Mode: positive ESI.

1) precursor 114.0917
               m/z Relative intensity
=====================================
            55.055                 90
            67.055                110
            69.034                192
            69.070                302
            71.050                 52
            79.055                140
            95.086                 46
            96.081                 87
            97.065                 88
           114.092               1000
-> Ion formula C6H12NO+; adduct and structure open. Retention 1 s.
Peaks:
55.055 C4H7+ loss of C2H5NO
67.055 C5H7+ loss of CH5NO
69.034 C4H5O+ loss of C2H7N
69.070 C5H9+ loss of CH3NO
71.050 C4H7O+ loss of C2H5N
79.055 C6H7+ loss of H2O + NH3
96.081 C6H10N+ loss of H2O
97.065 C6H9O+ loss of NH3
114.092 C6H12NO+ (precursor)

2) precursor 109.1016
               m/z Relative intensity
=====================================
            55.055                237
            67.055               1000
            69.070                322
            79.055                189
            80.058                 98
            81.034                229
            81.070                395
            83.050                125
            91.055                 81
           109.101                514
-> Ion formula C8H13+; adduct and structure open. Retention 1 s.
Peaks:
55.055 C4H7+ loss of C4H6
67.055 C5H7+ loss of C3H6
69.070 C5H9+ loss of C3H4
79.055 C6H7+ loss of C2H6
81.070 C6H9+ loss of C2H4
109.101 C8H13+ (precursor)

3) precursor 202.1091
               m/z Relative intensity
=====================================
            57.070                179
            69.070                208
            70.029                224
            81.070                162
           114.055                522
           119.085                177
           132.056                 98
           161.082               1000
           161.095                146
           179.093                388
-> Ion formula C10H12N5+; adduct and structure open. Retention 5 s.
Peaks:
57.070 C4H9+
69.070 C5H9+
81.070 C6H9+
132.056 C7H6N3+ loss of C3H6N2
161.082 C8H9N4+ loss of C2H3N
161.095 C9H11N3+•

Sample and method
MS platform: Q Exactive Plus
Study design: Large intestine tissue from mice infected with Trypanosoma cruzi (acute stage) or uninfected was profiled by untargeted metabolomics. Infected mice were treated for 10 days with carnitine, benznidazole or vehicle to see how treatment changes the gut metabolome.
Sample: method: C8 reverse phase, positive mode ddMS2, Q Exactive Plus; run type: standard
Study: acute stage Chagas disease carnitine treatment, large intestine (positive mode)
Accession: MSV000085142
